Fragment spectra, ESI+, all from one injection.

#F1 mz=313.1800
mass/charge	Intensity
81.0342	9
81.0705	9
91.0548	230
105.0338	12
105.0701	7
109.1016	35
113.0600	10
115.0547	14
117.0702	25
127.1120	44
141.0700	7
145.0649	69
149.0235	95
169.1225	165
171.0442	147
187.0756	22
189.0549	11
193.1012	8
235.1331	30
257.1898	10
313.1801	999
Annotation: The ion is C20H25O3+. RT = 399 s.
Peak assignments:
m/z 313.1801 C20H25O3+ (precursor)
m/z 257.1898 C18H25O+ (loss of C2O2)
m/z 235.1331 C14H19O3+ (loss of C6H6)
m/z 189.0549 C11H9O3+
m/z 187.0756 C12H11O2+
m/z 171.0442 C11H7O2+
m/z 169.1225 C10H17O2+
m/z 149.0235 C8H5O3+
m/z 145.0649 C10H9O+
m/z 127.1120 C8H15O+
m/z 117.0702 C9H9+
m/z 115.0547 C9H7+
m/z 113.0600 C6H9O2+
m/z 109.1016 C8H13+
m/z 105.0338 C7H5O+
m/z 91.0548 C7H7+

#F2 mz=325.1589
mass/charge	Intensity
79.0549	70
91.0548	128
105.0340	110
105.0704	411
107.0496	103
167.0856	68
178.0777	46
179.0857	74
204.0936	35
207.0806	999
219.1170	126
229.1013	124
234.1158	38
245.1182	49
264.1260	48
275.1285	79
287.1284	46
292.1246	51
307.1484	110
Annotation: The ion is C24H21O+. RT = 394 s.
Peak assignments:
m/z 307.1484 C24H19+ (loss of H2O)
m/z 229.1013 C18H13+ (loss of C6H8O)
m/z 219.1170 C17H15+
m/z 207.0806 C15H11O+
m/z 179.0857 C14H11+
m/z 167.0856 C13H11+
m/z 107.0496 C7H7O+
m/z 105.0704 C8H9+
m/z 105.0340 C7H5O+
m/z 91.0548 C7H7+
m/z 79.0549 C6H7+

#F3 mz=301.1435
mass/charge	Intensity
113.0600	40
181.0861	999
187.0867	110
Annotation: Ion formula probably C18H21O4+. RT = 371 s.
Peak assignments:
m/z 181.0861 C10H13O3+

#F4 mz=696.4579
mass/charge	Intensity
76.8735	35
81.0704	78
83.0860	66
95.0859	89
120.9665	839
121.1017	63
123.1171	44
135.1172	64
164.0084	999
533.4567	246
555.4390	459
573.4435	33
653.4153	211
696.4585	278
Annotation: Ion C36H68NNaO8P+, likely [M+Na]+ of C36H68NO8P; structure open. Likely class: Glycerophospholipids. RT = 522 s.
Peak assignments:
m/z 696.4585 C36H68NNaO8P+ (precursor)
m/z 653.4153 C34H63NaO8P+ (loss of C2H5N)
m/z 164.0084 C2H8NNaO4P+
m/z 135.1172 C10H15+
m/z 123.1171 C9H15+
m/z 121.1017 C9H13+
m/z 95.0859 C7H11+
m/z 83.0860 C6H11+
m/z 81.0704 C6H9+

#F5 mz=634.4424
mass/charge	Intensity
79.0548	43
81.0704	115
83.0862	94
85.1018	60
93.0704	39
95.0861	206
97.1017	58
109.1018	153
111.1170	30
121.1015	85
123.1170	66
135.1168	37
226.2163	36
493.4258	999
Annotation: Lipid: PE 28:1 (C33H64NO8P, [M+H]+). RT = 492 s.
Peak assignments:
m/z 493.4258 C31H57O4+
m/z 123.1170 C9H15+
m/z 121.1015 C9H13+
m/z 109.1018 C8H13+
m/z 97.1017 C7H13+
m/z 95.0861 C7H11+
m/z 85.1018 C6H13+
m/z 83.0862 C6H11+
m/z 81.0704 C6H9+
m/z 79.0548 C6H7+

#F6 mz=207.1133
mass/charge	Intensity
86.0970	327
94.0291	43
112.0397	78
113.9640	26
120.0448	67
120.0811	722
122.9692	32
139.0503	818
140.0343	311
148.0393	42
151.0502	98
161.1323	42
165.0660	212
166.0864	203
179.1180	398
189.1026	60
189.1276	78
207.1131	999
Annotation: The ion is C11H15N2O2+. RT = 334 s.
Peak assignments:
m/z 207.1131 C11H15N2O2+ (precursor)
m/z 189.1026 C11H13N2O+ (loss of H2O)
m/z 179.1180 C10H15N2O+ (loss of CO)
m/z 166.0864 C9H12NO2+ (loss of C2H3N)
m/z 165.0660 C8H9N2O2+ (loss of C3H6)
m/z 151.0502 C7H7N2O2+ (loss of C4H8)
m/z 148.0393 C8H6NO2+ (loss of C3H9N)
m/z 139.0503 C6H7N2O2+ (loss of C5H8)
m/z 120.0811 C8H10N+ (loss of C3H5NO2)
m/z 120.0448 C7H6NO+ (loss of C4H9NO)
m/z 112.0397 C5H6NO2+ (loss of C6H9N)
m/z 94.0291 C5H4NO+
m/z 86.0970 C5H12N+

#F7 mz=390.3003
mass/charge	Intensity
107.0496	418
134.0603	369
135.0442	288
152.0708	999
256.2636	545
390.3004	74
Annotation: The ion is C24H40NO3+. RT = 435 s.
Peak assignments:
m/z 390.3004 C24H40NO3+ (precursor)
m/z 256.2636 C16H34NO+
m/z 152.0708 C8H10NO2+
m/z 135.0442 C8H7O2+
m/z 134.0603 C8H8NO+
m/z 107.0496 C7H7O+
Structure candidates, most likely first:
20% CCCCCCCCCCCCCCCC(=O)NCC(O)c1ccc(O)c(O)c1 as [M+H-H2O]+ (in silico)
3% N-(1-hydroxy-2-oxo-2-phenylethyl)hexadecanamide, CCCCCCCCCCCCCCCC(=O)NC(O)C(=O)c1ccccc1 as [M+H]+
77% not listed

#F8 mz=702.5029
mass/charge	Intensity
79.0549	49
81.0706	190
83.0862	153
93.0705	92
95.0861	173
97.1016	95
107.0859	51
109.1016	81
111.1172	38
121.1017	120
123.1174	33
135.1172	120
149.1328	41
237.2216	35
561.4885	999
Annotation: The ion is C38H73NO8P+. Likely class: Glycerophospholipids. RT = 469 s.
Peak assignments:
m/z 561.4885 C36H65O4+
m/z 149.1328 C11H17+
m/z 135.1172 C10H15+
m/z 121.1017 C9H13+
m/z 109.1016 C8H13+
m/z 107.0859 C8H11+
m/z 97.1016 C7H13+
m/z 95.0861 C7H11+
m/z 93.0705 C7H9+
m/z 83.0862 C6H11+
m/z 81.0706 C6H9+
m/z 79.0549 C6H7+

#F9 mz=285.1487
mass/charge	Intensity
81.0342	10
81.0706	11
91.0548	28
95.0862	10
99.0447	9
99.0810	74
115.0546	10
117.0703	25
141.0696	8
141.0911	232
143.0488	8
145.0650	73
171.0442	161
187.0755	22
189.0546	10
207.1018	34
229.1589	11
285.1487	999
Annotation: The ion is C18H21O3+. Likely class: Pyrans. RT = 387 s.
Peak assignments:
m/z 285.1487 C18H21O3+ (precursor)
m/z 229.1589 C16H21O+ (loss of C2O2)
m/z 207.1018 C12H15O3+ (loss of C6H6)
m/z 189.0546 C11H9O3+ (loss of C7H12)
m/z 187.0755 C12H11O2+ (loss of C6H10O)
m/z 171.0442 C11H7O2+
m/z 145.0650 C10H9O+
m/z 141.0911 C8H13O2+
m/z 117.0703 C9H9+
m/z 115.0546 C9H7+
m/z 99.0810 C6H11O+
m/z 95.0862 C7H11+
m/z 91.0548 C7H7+
m/z 81.0706 C6H9+
m/z 81.0342 C5H5O+

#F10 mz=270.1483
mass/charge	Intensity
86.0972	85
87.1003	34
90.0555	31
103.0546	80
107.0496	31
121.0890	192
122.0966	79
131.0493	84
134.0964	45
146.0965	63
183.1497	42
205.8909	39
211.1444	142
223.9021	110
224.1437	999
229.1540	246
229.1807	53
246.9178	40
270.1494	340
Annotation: Ion C17H20NO2+, likely [M+H]+ of C17H19NO2; structure open. Likely class: Carboxylic acids and derivatives. RT = 378 s.
Peak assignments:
m/z 270.1494 C17H20NO2+ (precursor)
m/z 224.1437 C16H18N+ (loss of CH2O2)
m/z 146.0965 C10H12N+
m/z 134.0964 C9H12N+
m/z 131.0493 C9H7O+
m/z 122.0966 C8H12N+
m/z 121.0890 C8H11N+•
m/z 103.0546 C8H7+
m/z 86.0972 C5H12N+
Structure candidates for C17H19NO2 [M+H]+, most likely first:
12% Cc1cc(C)cc(NC(Cc2ccccc2)C(=O)O)c1 (in silico)
3% 2-(3,4-dimethylanilino)-3-phenylpropanoic acid, Cc1ccc(NC(Cc2ccccc2)C(=O)O)cc1C
3% 2-(2,6-dimethylanilino)-3-phenylpropanoic acid, Cc1cccc(C)c1NC(Cc1ccccc1)C(=O)O
82% not listed

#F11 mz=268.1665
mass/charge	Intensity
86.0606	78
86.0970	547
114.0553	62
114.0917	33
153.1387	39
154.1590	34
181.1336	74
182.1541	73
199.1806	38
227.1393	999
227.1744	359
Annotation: The ion is C13H22N3O3+. This ion alone may not settle the call. RT = 409 s.
Peak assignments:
m/z 227.1393 C11H19N2O3+ (loss of C2H3N)
m/z 182.1541 C11H20NO+ (loss of C2H2N2O2)
m/z 181.1336 C10H17N2O+ (loss of C3H5NO2)
m/z 114.0553 C5H8NO2+
m/z 86.0970 C5H12N+
m/z 86.0606 C4H8NO+

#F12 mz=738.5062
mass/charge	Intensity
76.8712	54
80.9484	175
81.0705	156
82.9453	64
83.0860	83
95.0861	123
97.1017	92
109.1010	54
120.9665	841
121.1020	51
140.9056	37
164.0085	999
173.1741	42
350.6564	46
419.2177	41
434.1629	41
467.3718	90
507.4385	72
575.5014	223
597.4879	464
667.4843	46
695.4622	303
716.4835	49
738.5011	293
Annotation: Ion C39H74NNaO8P+, likely [M+Na]+ of C39H74NO8P; structure open. Likely class: Glycerophospholipids. RT = 525 s.
Peak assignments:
m/z 738.5011 C39H74NNaO8P+ (precursor)
m/z 695.4622 C37H69NaO8P+ (loss of C2H5N)
m/z 507.4385 C30H60NaO4+
m/z 164.0085 C2H8NNaO4P+
m/z 121.1020 C9H13+
m/z 109.1010 C8H13+
m/z 97.1017 C7H13+
m/z 95.0861 C7H11+
m/z 83.0860 C6H11+
m/z 81.0705 C6H9+

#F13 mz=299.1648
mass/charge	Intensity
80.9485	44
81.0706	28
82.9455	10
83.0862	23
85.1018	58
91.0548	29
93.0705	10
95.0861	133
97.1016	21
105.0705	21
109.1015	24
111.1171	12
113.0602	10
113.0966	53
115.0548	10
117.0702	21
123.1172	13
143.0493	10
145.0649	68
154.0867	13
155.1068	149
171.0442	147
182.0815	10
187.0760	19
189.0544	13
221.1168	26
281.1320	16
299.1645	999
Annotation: The ion is C19H23O3+. RT = 393 s.
Peak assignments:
m/z 299.1645 C19H23O3+ (precursor)
m/z 221.1168 C13H17O3+ (loss of C6H6)
m/z 189.0544 C11H9O3+
m/z 187.0760 C12H11O2+
m/z 171.0442 C11H7O2+
m/z 155.1068 C9H15O2+
m/z 145.0649 C10H9O+
m/z 143.0493 C10H7O+
m/z 123.1172 C9H15+
m/z 117.0702 C9H9+
m/z 115.0548 C9H7+
m/z 113.0966 C7H13O+
m/z 113.0602 C6H9O2+
m/z 111.1171 C8H15+
m/z 109.1015 C8H13+
m/z 105.0705 C8H9+
m/z 97.1016 C7H13+
m/z 95.0861 C7H11+
m/z 93.0705 C7H9+
m/z 91.0548 C7H7+
m/z 85.1018 C6H13+
m/z 83.0862 C6H11+
m/z 81.0706 C6H9+

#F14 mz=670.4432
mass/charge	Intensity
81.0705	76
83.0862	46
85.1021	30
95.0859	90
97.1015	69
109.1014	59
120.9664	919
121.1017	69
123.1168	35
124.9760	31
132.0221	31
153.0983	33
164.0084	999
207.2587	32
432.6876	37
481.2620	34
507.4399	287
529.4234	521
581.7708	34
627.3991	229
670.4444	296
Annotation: [M+Na]+ of PE 29:1, C34H66NO8P. RT = 524 s.
Peak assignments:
m/z 670.4444 C34H66NNaO8P+ (precursor)
m/z 627.3991 C32H61NaO8P+ (loss of C2H5N)
m/z 529.4234 C32H58NaO4+
m/z 164.0084 C2H8NNaO4P+
m/z 121.1017 C9H13+
m/z 109.1014 C8H13+
m/z 97.1015 C7H13+
m/z 95.0859 C7H11+
m/z 83.0862 C6H11+
m/z 81.0705 C6H9+

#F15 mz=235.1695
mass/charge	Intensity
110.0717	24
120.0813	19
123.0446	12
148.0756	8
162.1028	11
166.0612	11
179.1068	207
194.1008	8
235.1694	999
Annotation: Ion C15H23O2+, likely [M+H]+ of C15H22O2; structure open. RT = 395 s.
Peak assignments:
m/z 235.1694 C15H23O2+ (precursor)
m/z 179.1068 C11H15O2+ (loss of C4H8)
m/z 123.0446 C7H7O2+
Structure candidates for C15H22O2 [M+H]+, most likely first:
14% butyl 4-tert-butylbenzoate, CCCCOC(=O)c1ccc(C(C)(C)C)cc1
10% butan-2-yl 4-tert-butylbenzoate, CCC(C)OC(=O)c1ccc(C(C)(C)C)cc1
5% butyl 4-(2-methylpropyl)benzoate, CCCCOC(=O)c1ccc(CC(C)C)cc1
71% not listed

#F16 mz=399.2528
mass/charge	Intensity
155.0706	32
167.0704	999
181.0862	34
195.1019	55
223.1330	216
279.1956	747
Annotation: The ion is C25H35O4+. RT = 412 s.
Peak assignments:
m/z 279.1956 C17H27O3+
m/z 223.1330 C13H19O3+
m/z 195.1019 C11H15O3+
m/z 167.0704 C9H11O3+

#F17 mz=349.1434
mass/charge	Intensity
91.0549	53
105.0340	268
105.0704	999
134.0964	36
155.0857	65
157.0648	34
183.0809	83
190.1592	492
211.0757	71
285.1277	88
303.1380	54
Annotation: The ion is C22H21O4+. RT = 380 s.
Peak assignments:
m/z 303.1380 C21H19O2+ (loss of CH2O2)
m/z 285.1277 C21H17O+ (loss of CH2O2 + H2O)
m/z 211.0757 C14H11O2+
m/z 183.0809 C13H11O+
m/z 155.0857 C12H11+
m/z 105.0704 C8H9+
m/z 105.0340 C7H5O+
m/z 91.0549 C7H7+

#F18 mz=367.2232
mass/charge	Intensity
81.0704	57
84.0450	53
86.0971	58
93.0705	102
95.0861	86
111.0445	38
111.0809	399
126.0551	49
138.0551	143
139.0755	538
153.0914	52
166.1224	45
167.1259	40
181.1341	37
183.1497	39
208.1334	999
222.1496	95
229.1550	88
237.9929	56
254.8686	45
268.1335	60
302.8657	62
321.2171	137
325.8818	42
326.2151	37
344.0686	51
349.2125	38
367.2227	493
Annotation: Ion C19H31N2O5+, likely [M+H]+ of C19H30N2O5; structure open. Likely class: Carboxylic acids and derivatives. RT = 344 s.
Peak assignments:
m/z 367.2227 C19H31N2O5+ (precursor)
m/z 321.2171 C18H29N2O3+ (loss of CH2O2)
m/z 268.1335 C17H18NO2+ (loss of C2H13NO3)
m/z 229.1550 C11H21N2O3+
m/z 222.1496 C13H20NO2+
m/z 208.1334 C12H18NO2+
m/z 166.1224 C10H16NO+
m/z 153.0914 C9H13O2+
m/z 139.0755 C8H11O2+
m/z 138.0551 C7H8NO2+
m/z 126.0551 C6H8NO2+
m/z 111.0809 C7H11O+
m/z 95.0861 C7H11+
m/z 93.0705 C7H9+
m/z 86.0971 C5H12N+
m/z 84.0450 C4H6NO+
m/z 81.0704 C6H9+

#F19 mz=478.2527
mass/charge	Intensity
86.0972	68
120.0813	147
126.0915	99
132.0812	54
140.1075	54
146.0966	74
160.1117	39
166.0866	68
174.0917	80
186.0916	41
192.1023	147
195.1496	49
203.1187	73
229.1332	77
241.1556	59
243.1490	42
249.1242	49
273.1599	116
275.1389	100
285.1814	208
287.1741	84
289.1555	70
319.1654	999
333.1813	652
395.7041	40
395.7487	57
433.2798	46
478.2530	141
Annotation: Ion C24H36N3O7+, likely [M+H]+ of C24H35N3O7; structure open. Likely class: Carboxylic acids and derivatives. RT = 365 s.
Peak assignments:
m/z 478.2530 C24H36N3O7+ (precursor)
m/z 333.1813 C18H25N2O4+
m/z 319.1654 C17H23N2O4+
m/z 289.1555 C16H21N2O3+
m/z 285.1814 C14H25N2O4+
m/z 275.1389 C15H19N2O3+
m/z 273.1599 C16H21N2O2+
m/z 249.1242 C13H17N2O3+
m/z 243.1490 C15H19N2O+
m/z 241.1556 C12H21N2O3+
m/z 229.1332 C14H17N2O+
m/z 203.1187 C12H15N2O+
m/z 195.1496 C11H19N2O+
m/z 192.1023 C11H14NO2+
m/z 186.0916 C12H12NO+
m/z 174.0917 C11H12NO+
m/z 166.0866 C9H12NO2+
m/z 146.0966 C10H12N+
m/z 140.1075 C8H14NO+
m/z 132.0812 C9H10N+
m/z 126.0915 C7H12NO+
m/z 120.0813 C8H10N+
m/z 86.0972 C5H12N+

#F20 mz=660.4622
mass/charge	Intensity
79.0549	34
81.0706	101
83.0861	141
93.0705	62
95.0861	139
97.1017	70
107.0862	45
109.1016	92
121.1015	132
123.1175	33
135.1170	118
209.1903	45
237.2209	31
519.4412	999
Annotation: [M+H]+ of PE 30:2, C35H66NO8P (rule-based lipid annotation). RT = 490 s.
Peak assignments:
m/z 519.4412 C33H59O4+
m/z 209.1903 C14H25O+
m/z 135.1170 C10H15+
m/z 121.1015 C9H13+
m/z 109.1016 C8H13+
m/z 107.0862 C8H11+
m/z 97.1017 C7H13+
m/z 95.0861 C7H11+
m/z 93.0705 C7H9+
m/z 83.0861 C6H11+
m/z 81.0706 C6H9+

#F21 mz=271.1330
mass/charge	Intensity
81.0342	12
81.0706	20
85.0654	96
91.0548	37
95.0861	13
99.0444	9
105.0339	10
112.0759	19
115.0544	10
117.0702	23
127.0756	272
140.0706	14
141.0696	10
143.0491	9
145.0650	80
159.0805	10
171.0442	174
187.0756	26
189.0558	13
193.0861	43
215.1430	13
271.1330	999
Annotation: The ion is C17H19O3+. Likely class: Pyrans. RT = 380 s.
Peak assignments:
m/z 271.1330 C17H19O3+ (precursor)
m/z 215.1430 C15H19O+ (loss of C2O2)
m/z 193.0861 C11H13O3+ (loss of C6H6)
m/z 187.0756 C12H11O2+ (loss of C5H8O)
m/z 171.0442 C11H7O2+
m/z 145.0650 C10H9O+
m/z 127.0756 C7H11O2+
m/z 117.0702 C9H9+
m/z 95.0861 C7H11+
m/z 91.0548 C7H7+
m/z 85.0654 C5H9O+
m/z 81.0706 C6H9+
m/z 81.0342 C5H5O+

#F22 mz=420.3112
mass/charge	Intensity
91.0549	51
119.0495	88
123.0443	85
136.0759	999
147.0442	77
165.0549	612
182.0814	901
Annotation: Neutral formula C25H41NO4 ([M+H]+); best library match Tyr-C16:0, SMILES CCCCCCCCCCCCCCCC(=O)NC(Cc1ccc(O)cc1)C(=O)O. The spectrum does not place double bonds or branches. Belongs to Carboxylic acids and derivatives. RT = 411 s.
Peak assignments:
m/z 182.0814 C9H12NO3+
m/z 165.0549 C9H9O3+
m/z 147.0442 C9H7O2+
m/z 136.0759 C8H10NO+
m/z 123.0443 C7H7O2+
m/z 119.0495 C8H7O+
m/z 91.0549 C7H7+

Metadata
Organism or sample type: Alteromonas
Acquired on: Q Exactive
Method: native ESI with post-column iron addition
Medium: iron-supplemented medium
Genotype: wild type
Extract: PPL SPE, not acidified
Title: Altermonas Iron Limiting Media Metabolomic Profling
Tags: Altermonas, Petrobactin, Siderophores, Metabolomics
